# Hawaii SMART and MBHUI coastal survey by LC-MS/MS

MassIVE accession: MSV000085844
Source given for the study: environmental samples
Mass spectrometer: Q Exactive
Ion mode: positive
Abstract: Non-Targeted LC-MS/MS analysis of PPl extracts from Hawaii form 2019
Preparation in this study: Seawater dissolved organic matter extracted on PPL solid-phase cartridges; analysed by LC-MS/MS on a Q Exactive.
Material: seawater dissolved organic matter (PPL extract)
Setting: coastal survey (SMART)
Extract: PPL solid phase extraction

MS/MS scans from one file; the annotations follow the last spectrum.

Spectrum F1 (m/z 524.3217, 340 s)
79.0548:11
81.0704:24
82.0657:19
91.0547:20
93.0704:44 <C7H9+>
95.0496:12
95.0733:8
95.0861:12
105.0703:10
107.0859:8
108.0812:12
110.0968:639 <C7H12N+>
121.0650:14
133.0649:10
136.1121:17
150.1278:9
151.0752:15
154.1225:26 <C9H16NO+>
180.1383:29 <C11H18NO+>
198.1488:22
414.2987:9
432.3109:20
450.3213:111 <C26H44NO5+ (loss of C2H2O3)>
470.2903:24
478.3168:13
488.3008:83 <C28H42NO6+ (loss of 2 H2O)>
506.3114:532 <C28H44NO7+ (loss of H2O)>
524.3218:999 <precursor>
Spectrum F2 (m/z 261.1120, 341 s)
131.0493:141 <C9H7O+ (loss of C6H10O3)>
138.0912:18
159.0441:29
161.0599:27
173.0599:15
175.0390:15
177.0547:24
187.0389:25
189.0547:999 <C11H9O3+ (loss of C4H8O)>
201.0547:31
201.0909:32
215.1042:12
243.1014:142 <C15H15O3+ (loss of H2O)>
261.1110:99 <precursor>
Spectrum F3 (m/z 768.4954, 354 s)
81.0705:63 <C6H9+>
83.0860:14
87.0447:156 <C4H7O2+>
89.0603:999 <C4H9O2+>
99.0443:14
99.0810:169 <C6H11O+>
103.0756:18
107.0710:21
113.0964:28
117.0919:15
131.0705:43 <C6H11O3+>
133.0861:685 <C6H13O3+>
143.1071:65 <C8H15O2+>
151.0974:16
177.1126:139 <C8H17O4+>
187.1330:34
195.1243:18
210.9488:14
221.1392:19
231.1595:23
239.1502:18
320.3123:13
327.2020:13
335.8519:12
336.3793:13
388.2859:19
399.9933:12
413.1623:13
Spectrum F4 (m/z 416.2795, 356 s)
79.0549:10 <C6H7+>
81.0706:12 <C6H9+>
89.0604:28
93.0705:11 <C7H9+>
95.0497:10 <C6H7O+>
95.0862:13 <C7H11+>
98.0970:120 <C6H12N+>
107.0496:25 <C7H7O+>
107.0862:11 <C8H11+>
110.0970:15 <C7H12N+>
119.0861:11 <C9H11+>
121.0654:11 <C8H9O+>
133.0867:12
136.1122:18 <C9H14N+>
147.0807:10 <C10H11O+>
153.0915:11 <C9H13O2+>
193.0609:18
193.0856:16 <C11H13O3+>
287.1277:29 <C17H19O4+ (loss of C8H19N)>
317.1760:13 <C19H25O4+ (loss of C6H13N)>
345.1717:11
353.1611:12
363.1438:12
363.1820:22
381.1528:18
381.1958:15
398.2711:154 <C25H36NO3+ (loss of H2O)>
416.2816:999 <precursor>
Spectrum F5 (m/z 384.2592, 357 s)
89.0603:296 <C4H9O2+>
99.0446:75 <C5H7O2+>
101.0602:90 <C5H9O2+>
102.0557:69
103.0759:63 <C5H11O2+>
115.0759:54 <C6H11O2+>
117.0549:999 <C5H9O3+>
117.0913:189 <C6H13O2+>
131.0705:290 <C6H11O3+>
133.0860:175 <C6H13O3+>
141.0911:235 <C8H13O2+>
155.1068:71 <C9H15O2+>
159.1018:72 <C8H15O3+>
175.1332:54 <C9H19O3+>
257.1533:73
285.1487:144
289.1440:69
303.1226:78
303.1591:220
313.1433:63
321.1329:69
321.1703:117
331.1541:223
349.1272:110
349.1647:297
367.1360:83
367.1790:126
367.2318:57
Spectrum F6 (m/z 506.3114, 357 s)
79.0549:14
81.0706:33
82.0657:30
91.0548:25
93.0704:58 <C7H9+>
95.0496:15
95.0860:18
98.0970:22
105.0702:17
108.0813:15
109.0651:14
110.0969:885 <C7H12N+>
112.1123:17
121.0652:21
133.1017:15
135.0805:14
136.1122:24
149.0962:13
150.1281:14
151.0760:17
152.1438:22
154.1225:14
161.0966:16
180.1385:25
432.3103:36 <C26H42NO4+ (loss of C2H2O3)>
470.2904:44 <C28H40NO5+ (loss of 2 H2O)>
488.3010:195 <C28H42NO6+ (loss of H2O)>
506.3124:999 <precursor>
Spectrum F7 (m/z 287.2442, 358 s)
81.0704:29
86.0607:154 <C4H8NO+>
93.0703:29
97.0653:30
105.0702:28
107.0860:41 <C8H11+ (loss of C6H20N4O2)>
111.1170:41 <C8H15+ (loss of C6H16N4O2)>
112.0760:29
119.0855:27
121.1013:25
128.0821:999 <C5H10N3O+ (loss of C9H21NO)>
128.1438:67 <C8H18N+ (loss of C6H13N3O2)>
145.1015:27
196.1697:516 <C12H22NO+ (loss of C2H9N3O)>
205.1230:29
227.1074:25
228.1959:241 <C13H26NO2+ (loss of CH5N3)>
229.1402:38
231.1009:40
233.1176:25
238.1917:206 <C13H24N3O+ (loss of CH7NO)>
241.1240:26
252.1315:31
269.0826:31
269.1202:37
269.1557:47
270.1427:33
287.2440:546 <precursor>
Spectrum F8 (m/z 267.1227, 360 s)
95.0861:112 <C7H11+ (loss of C7H8O5)>
105.0703:107 <C8H9+ (loss of C6H10O5)>
107.0860:142 <C8H11+ (loss of C6H8O5)>
109.0651:120 <C7H9O+ (loss of C7H10O4)>
119.0858:152 <C9H11+ (loss of C5H8O5)>
121.1014:127 <C9H13+ (loss of C5H6O5)>
123.0807:118 <C8H11O+ (loss of C6H8O4)>
133.1013:147 <C10H13+ (loss of C4H6O5)>
145.1012:108 <C11H13+ (loss of C3H6O5)>
147.1169:121 <C11H15+ (loss of C3H4O5)>
161.0961:226 <C11H13O+ (loss of C3H6O4)>
165.0550:146 <C9H9O3+ (loss of C5H10O2)>
165.0912:175 <C10H13O2+ (loss of C4H6O3)>
175.1118:144 <C12H15O+ (loss of C2H4O4)>
175.1481:120
189.0908:173 <C12H13O2+ (loss of C2H6O3)>
189.1275:134 <C13H17O+ (loss of CH2O4)>
193.0497:160 <C10H9O4+ (loss of C4H10O)>
203.1072:151 <C13H15O2+ (loss of CH2O2 + H2O)>
203.1431:341
207.1017:116 <C12H15O3+ (loss of C2H4O2)>
221.1174:267 <C13H17O3+ (loss of CH2O2)>
221.1532:220
231.1019:187 <C14H15O3+ (loss of 2 H2O)>
231.1376:255
249.1128:999 <C14H17O4+ (loss of H2O)>
249.1490:353
267.1229:418 <precursor>
Spectrum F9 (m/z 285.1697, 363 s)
81.0705:210 <C6H9+>
93.0705:488 <C7H9+ (loss of C8H16O5)>
95.0862:324 <C7H11+ (loss of C8H14O5)>
107.0859:242 <C8H11+ (loss of C7H14O5)>
109.1016:154 <C8H13+ (loss of C7H12O5)>
119.0858:271 <C9H11+ (loss of C6H14O5)>
121.1016:209 <C9H13+ (loss of C6H12O5)>
123.0808:215 <C8H11O+ (loss of C7H14O4)>
133.1012:163 <C10H13+ (loss of C5H12O5)>
137.1326:554 <C10H17+ (loss of C5H8O5)>
139.0755:999 <C8H11O2+ (loss of C7H14O3)>
147.0805:184 <C10H11O+ (loss of C5H14O4)>
149.1327:147 <C11H17+ (loss of C4H8O5)>
165.0911:662 <C10H13O2+ (loss of C5H12O3)>
175.1482:260 <C13H19+ (loss of C2H6O5)>
177.1276:180 <C12H17O+ (loss of C3H8O4)>
193.0860:295
195.1382:658 <C12H19O2+ (loss of C3H6O3)>
203.1432:469 <C14H19O+ (loss of CH6O4)>
211.0966:504 <C11H15O4+ (loss of C4H10O)>
221.1536:677 <C14H21O2+ (loss of CH2O2 + H2O)>
223.1327:136 <C13H19O3+ (loss of C2H6O2)>
227.1277:232 <C12H19O4+ (loss of C3H6O)>
231.1385:199 <C15H19O2+ (loss of 3 H2O)>
241.1434:305 <C13H21O4+ (loss of C2H4O)>
249.1486:550 <C15H21O3+ (loss of 2 H2O)>
267.1598:398 <C15H23O4+ (loss of H2O)>
285.1713:267 <precursor>
Spectrum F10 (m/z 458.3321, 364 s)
75.0448:387 <C3H7O2+>
81.0704:72 <C6H9+>
89.0603:412 <C4H9O2+>
97.0655:114 <C6H9O+>
99.0446:67 <C5H7O2+>
99.0809:134 <C6H11O+>
103.0394:77 <C4H7O3+>
103.0757:212 <C5H11O2+>
107.0859:64 <C8H11+>
113.0602:120 <C6H9O2+>
115.0757:370 <C6H11O2+>
117.0913:385 <C6H13O2+>
121.1018:70 <C9H13+>
131.0706:89 <C6H11O3+>
133.0860:999 <C6H13O3+>
147.1020:78 <C7H15O3+>
173.1175:213 <C9H17O3+>
175.1329:97 <C9H19O3+>
191.1277:319 <C9H19O4+>
249.1697:106 <C12H25O5+>
258.1850:108
259.1885:188
260.1917:137
404.2496:102
405.1935:118
422.2590:230
440.2705:765
441.3055:130 <C21H45O9+ (loss of NH3)>
Spectrum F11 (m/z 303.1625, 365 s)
79.0549:212 <C6H7+>
81.0341:76 <C5H5O+>
81.0705:129 <C6H9+>
83.0497:102 <C5H7O+>
83.0861:202 <C6H11+>
95.0860:39
97.1017:800 <C7H13+>
99.0445:999 <C5H7O2+>
107.0859:340 <C8H11+ (loss of C7H16O4S)>
117.0549:58 <C5H9O3+ (loss of C10H18OS)>
125.0963:625 <C8H13O+ (loss of C7H14O3S)>
141.0546:36
143.1067:54 <C8H15O2+ (loss of C7H12O2S)>
145.1017:36
159.0807:46 <C11H11O+ (loss of C4H16O3S)>
170.1538:73
197.0966:36
215.1080:44
219.0227:50
239.1069:52
241.1434:78 <C13H21O4+ (loss of C2H6S)>
243.1386:38
257.1153:61
257.1531:41
285.0769:45
285.1140:97
285.1501:82
303.1626:921 <precursor>
Spectrum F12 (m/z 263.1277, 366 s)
105.0704:127 <C8H9+ (loss of C7H10O4)>
119.0859:120 <C9H11+ (loss of C6H8O4)>
131.0856:132 <C10H11+ (loss of C5H8O4)>
133.1015:131 <C10H13+ (loss of C5H6O4)>
143.0857:110 <C11H11+ (loss of C4H8O4)>
147.0806:140 <C10H11O+ (loss of C5H8O3)>
149.0601:135 <C9H9O2+ (loss of C6H10O2)>
157.1012:147 <C12H13+ (loss of C3H6O4)>
161.0602:139 <C10H9O2+ (loss of C5H10O2)>
161.0960:173 <C11H13O+ (loss of C4H6O3)>
171.1171:146 <C13H15+ (loss of C2H4O4)>
175.0754:111 <C11H11O2+ (loss of C4H8O2)>
175.1120:174 <C12H15O+ (loss of C3H4O3)>
189.0911:107 <C12H13O2+ (loss of C3H6O2)>
189.1273:141 <C13H17O+ (loss of C2H2O3)>
191.0704:138 <C11H11O3+ (loss of C4H8O)>
199.1119:189 <C14H15O+ (loss of CH2O2 + H2O)>
203.0704:192 <C12H11O3+ (loss of C3H8O)>
203.1067:878 <C13H15O2+ (loss of C2H4O2)>
217.0866:187 <C13H13O3+ (loss of C2H6O)>
217.1225:422 <C14H17O2+ (loss of CH2O2)>
217.1568:119
221.1173:169 <C13H17O3+ (loss of C2H2O)>
227.1072:111 <C15H15O2+ (loss of 2 H2O)>
245.0799:285
245.1166:478
245.1527:190
263.1279:999 <precursor>
Spectrum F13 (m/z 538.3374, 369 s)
79.0549:15
81.0704:28 <C6H9+>
82.0659:16
91.0547:15
93.0705:48 <C7H9+>
95.0497:17
95.0861:23
105.0704:15
107.0861:17
108.0813:22
109.0653:16
110.0969:625 <C7H12N+>
112.1126:15
119.0859:15
121.0653:17
135.0804:26 <C9H11O+>
136.1120:20
142.0865:14
151.0759:18
154.1230:21
180.1384:29 <C11H18NO+>
432.3123:21
450.3216:101 <C26H44NO5+ (loss of C3H4O3)>
464.3398:15
484.3067:29 <C29H42NO5+ (loss of 3 H2O)>
502.3162:82 <C29H44NO6+ (loss of 2 H2O)>
520.3275:238 <C29H46NO7+ (loss of H2O)>
538.3381:999 <precursor>
Spectrum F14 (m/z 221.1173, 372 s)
93.0703:137 <C7H9+ (loss of C6H8O3)>
95.0497:126 <C6H7O+ (loss of C7H10O2)>
95.0860:140 <C7H11+ (loss of C6H6O3)>
105.0703:245 <C8H9+ (loss of C5H8O3)>
107.0860:135 <C8H11+ (loss of C5H6O3)>
119.0858:285 <C9H11+ (loss of C4H6O3)>
121.0652:151 <C8H9O+ (loss of C5H8O2)>
121.1014:139 <C9H13+ (loss of C4H4O3)>
123.0443:149 <C7H7O2+ (loss of C6H10O)>
131.0858:147 <C10H11+ (loss of C3H6O3)>
133.1012:329 <C10H13+ (loss of C3H4O3)>
137.0963:191 <C9H13O+ (loss of C4H4O2)>
147.0806:164 <C10H11O+ (loss of C3H6O2)>
147.1168:257 <C11H15+ (loss of C2H2O3)>
157.1011:247 <C12H13+ (loss of CH2O2 + H2O)>
159.1172:143 <C12H15+ (loss of CH2O3)>
161.0601:219 <C10H9O2+ (loss of C3H8O)>
161.0961:391 <C11H13O+ (loss of C2H4O2)>
161.1325:262
163.0753:146 <C10H11O2+ (loss of C3H6O)>
163.1118:165 <C11H15O+ (loss of C2H2O2)>
175.0755:155 <C11H11O2+ (loss of C2H6O)>
175.1118:532 <C12H15O+ (loss of CH2O2)>
179.1066:193 <C11H15O2+ (loss of C2H2O)>
203.0700:290
203.1067:420 <C13H15O2+ (loss of H2O)>
203.1428:227
221.1164:999 <precursor>
Spectrum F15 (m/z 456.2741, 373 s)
81.0706:19
89.0603:27
93.0705:24
103.0393:29
110.0967:60 <C7H12N+>
115.0759:23
133.0862:30
135.0810:21
149.0966:26
161.0963:20
163.0751:33
177.0916:22
189.0910:36
248.2005:48 <C16H26NO+>
256.1703:20
257.1769:62
258.1853:484 <C17H24NO+ (loss of C10H14O4)>
270.1854:30
274.1800:217 <C17H24NO2+ (loss of C10H14O3)>
288.1958:22
375.1810:25
394.2735:23
402.2430:139 <C27H32NO2+ (loss of 3 H2O)>
403.1735:25
420.2532:289 <C27H34NO3+ (loss of 2 H2O)>
421.1883:33
438.2640:999 <C27H36NO4+ (loss of H2O)>
456.2756:443 <precursor>
Spectrum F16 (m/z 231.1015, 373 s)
95.0859:18
97.0652:17
103.0546:19
105.0701:18
107.0858:23
119.0861:19
121.1014:30
131.0493:199 <C9H7O+ (loss of C5H8O2)>
137.0600:22
143.0855:32
145.1008:23
157.1013:28
159.0441:45 <C10H7O2+ (loss of C4H8O)>
161.0596:46 <C10H9O2+ (loss of C4H6O)>
161.0964:19
171.0441:18
171.0804:27
171.1170:37
173.0957:21
185.0955:39
185.1326:34
189.0547:999 <C11H9O3+ (loss of C3H6)>
189.1263:21
203.0700:80 <C12H11O3+ (loss of C2H4)>
203.1053:22
213.0910:57 <C14H13O2+ (loss of H2O)>
213.1273:29
231.1003:177 <precursor>
Spectrum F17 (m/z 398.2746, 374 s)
85.0654:27
97.0653:38
99.0446:32
103.0758:108 <C5H11O2+>
107.0858:25
115.0757:87 <C6H11O2+>
117.0550:38
117.0913:200 <C6H13O2+>
131.0704:999 <C6H11O3+>
161.0963:22
175.1329:75 <C9H19O3+>
189.1125:72 <C9H17O4+>
271.1329:22
271.1693:33
289.1443:23
299.1643:51
317.1379:36
317.1748:49
327.1593:36
335.1532:35
335.1856:31
345.1328:31
345.1698:81
363.1416:60
363.1806:98
381.1497:49
381.1917:40
381.2489:39
Spectrum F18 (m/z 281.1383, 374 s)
105.0703:319 <C8H9+ (loss of C7H12O5)>
107.0859:481 <C8H11+ (loss of C7H10O5)>
109.0653:359 <C7H9O+ (loss of C8H12O4)>
119.0859:409 <C9H11+ (loss of C6H10O5)>
121.1014:335 <C9H13+ (loss of C6H8O5)>
123.0807:338 <C8H11O+ (loss of C7H10O4)>
133.1013:464 <C10H13+ (loss of C5H8O5)>
135.0805:447 <C9H11O+ (loss of C6H10O4)>
147.1172:337 <C11H15+ (loss of C4H6O5)>
149.0961:343 <C10H13O+ (loss of C5H8O4)>
159.1169:405 <C12H15+ (loss of C3H6O5)>
161.0961:391 <C11H13O+ (loss of C4H8O4)>
171.1168:352 <C13H15+ (loss of C2H6O5)>
175.1121:472 <C12H15O+ (loss of C3H6O4)>
179.1066:422 <C11H15O2+ (loss of C4H6O3)>
189.1277:404 <C13H17O+ (loss of C2H4O4)>
199.1118:310 <C14H15O+ (loss of CH6O4)>
203.1064:522 <C13H15O2+ (loss of C2H6O3)>
203.1431:310 <C14H19O+ (loss of CH2O4)>
217.1229:719 <C14H17O2+ (loss of CH2O2 + H2O)>
217.1586:537
221.1170:493 <C13H17O3+ (loss of C2H4O2)>
235.1328:722 <C14H19O3+ (loss of CH2O2)>
245.1176:468 <C15H17O3+ (loss of 2 H2O)>
245.1540:667
263.1282:999 <C15H19O4+ (loss of H2O)>
263.1643:640
281.1378:719 <precursor>
Spectrum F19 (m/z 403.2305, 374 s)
81.0707:11
93.0705:9
95.0860:12
98.0969:20
99.0447:9
105.0703:12
107.0862:11
109.0654:10
109.1015:11
111.0809:9
123.0811:11
135.0809:9
173.0968:9
175.1123:9
189.0918:9
223.1486:9
229.1048:9
229.1418:13
273.1668:42
297.1488:10
331.1729:97 <C14H28NaO7+ (loss of C4H8O)>
331.2088:744 <C15H32NaO6+ (loss of C3H4O2)>
345.1880:29
367.1558:9
367.1917:23
385.1645:11
385.2063:21
403.2316:999 <precursor>
Spectrum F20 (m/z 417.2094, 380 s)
81.0696:19
93.0695:27
95.0851:20
97.0645:14
102.0543:18
107.0849:21
109.0644:20
109.1008:13
117.0543:19
119.0851:16
123.0799:18
135.0796:18
147.0795:14
149.0954:14
157.1002:18
159.1166:16
161.0952:18
175.1115:14
187.1111:14
197.1649:20
201.0891:17
273.1674:436 <C12H26NaO5+ (loss of C6H8O4)>
345.1885:885 <C15H30NaO7+ (loss of C3H4O2)>
353.1737:15
371.1852:16
381.1694:16
399.1826:21
417.2096:999 <precursor>
Spectrum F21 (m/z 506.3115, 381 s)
79.0548:11
81.0705:29
82.0657:27
91.0547:25
93.0704:61 <C7H9+>
95.0496:13
95.0734:11
95.0860:12
105.0702:10
108.0811:16
110.0967:999 <C7H12N+>
121.0650:15
136.1120:21
150.1280:13
151.0755:14
152.1434:26
180.1383:24
414.2996:14
432.3108:44 <C26H42NO4+ (loss of C2H2O3)>
460.3064:10
470.2906:37
478.3165:38
488.3007:201 <C28H42NO6+ (loss of H2O)>
506.3115:903 <precursor>
Spectrum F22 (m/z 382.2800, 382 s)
81.0706:42 <C6H9+>
95.0862:39
97.0653:250 <C6H9O+>
103.0758:67 <C5H11O2+>
115.0757:999 <C6H11O2+>
117.0913:343 <C6H13O2+>
131.0705:356 <C6H11O3+>
132.0738:180
159.1172:43 <C12H15+>
173.1178:73 <C9H17O3+>
175.1331:99 <C9H19O3+>
217.0614:56
231.0765:39
231.1599:46
241.1232:37
259.1338:38
283.1336:46
283.1693:54
301.1435:78
301.1804:74
311.1645:36
319.1546:96
329.1386:73
329.1758:96
347.1491:152
347.1865:133
365.1591:110
365.1982:56

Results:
F1 (524.3217): The ion is C28H46NO8+. Confidence 0.99.
F2 (261.1120): The ion is C15H17O4+. Class: Coumarins and derivatives. Confidence 1.00.
F3 (768.4954): C34H74NO17+; most likely C34H70O17 as [M+NH4]+. No structure assigned. Class: Organooxygen compounds. Confidence 0.92.
Candidates for C34H70O17 [M+NH4]+, with the chance of each: 7% CCC(CO)(COCCOCCOCCOCCOCCOCCOCCO)COCCOCCOCCOCCOCCOCCOCCO (in silico); 4% CCC(COCCOCCOCCOCCO)(COCCOCCOCCOCCOCCO)COCCOCCOCCOCCOCCO (in silico); 89% something else
F4 (416.2795): The ion is C25H38NO4+.
F5 (384.2592): C17H38NO8+; most likely C17H34O8 as [M+NH4]+. No structure assigned.
F6 (506.3114): Tentative composition C28H44NO7+. Confidence 0.86.
F7 (287.2442): C14H31N4O2+; most likely C14H30N4O2 as [M+H]+. No structure assigned. Confidence 0.75.
F8 (267.1227): The ion is C14H19O5+.
F9 (285.1697): The ion is C15H25O5+.
F10 (458.3321): C21H48NO9+; most likely C21H44O9 as [M+NH4]+. No structure assigned. Confidence 0.97.
Candidates for C21H44O9 [M+NH4]+, with the chance of each: 7% CC(O)COC(C)COCC(COCC(C)OCC(C)O)OCC(C)OCC(C)O; 4% CC(CO)OCC(C)OCC(C)OCC(C)OCC(C)OCC(C)OCC(O)CO; 89% something else
F11 (303.1625): Tentative composition C15H27O4S+. Confidence 0.57.
F12 (263.1277): The ion is C15H19O4+.
F13 (538.3374): The ion is C29H48NO8+. Confidence 0.94.
F14 (221.1173): The ion is C13H17O3+. Confidence 1.00. Possibly an in-source product of F18.
F15 (456.2741): The ion is C27H38NO5+.
F16 (231.1015): The ion is C14H15O3+. Class: Coumarins and derivatives.
F17 (398.2746): C18H40NO8+; most likely C18H36O8 as [M+NH4]+. No structure assigned. Class: Organooxygen compounds.
Candidates for C18H36O8 [M+NH4]+, with the chance of each: 14% CC(O)COC(C)COC(C)COC(C)COC(C)COC(C)C(=O)O (in silico); 5% CC(O)COC(C)COC(C)COC(C)C(=O)OC(C)COC(C)CO; 81% something else
F18 (281.1383): C15H21O5+; most likely C15H20O5 as [M+H]+. No structure assigned. Confidence 0.84.
F19 (403.2305): C18H36NaO8+; most likely C18H36O8 as [M+Na]+. No structure assigned. Class: Carboxylic acids and derivatives. Confidence 0.92.
Candidates for C18H36O8 [M+Na]+, with the chance of each: 27% CCC(C)COCCOCCOCCOCCOCCOCCC(=O)O; 22% CCCCCOCCOCCOCCOCCOCCOCCC(=O)O; 5% CC(O)COC(C)COC(C)COC(C)COC(C)COCCC(=O)O; 46% something else
F20 (417.2094): C18H34NaO9+; most likely C18H34O9 as [M+Na]+. No structure assigned. Class: Carboxylic acids and derivatives. Confidence 0.91.
Candidates for C18H34O9 [M+Na]+, with the chance of each: 15% O=C(O)CCOCCCOCCCOCCCOCCCOCCC(=O)O (in silico); 8% C=CCOCCOCCOCCOCCOCCOCCOCCC(=O)O; 77% something else
F21 (506.3115): Tentative composition C28H44NO7+. Confidence 0.86.
F22 (382.2800): C18H40NO7+; most likely C18H36O7 as [M+NH4]+. No structure assigned.
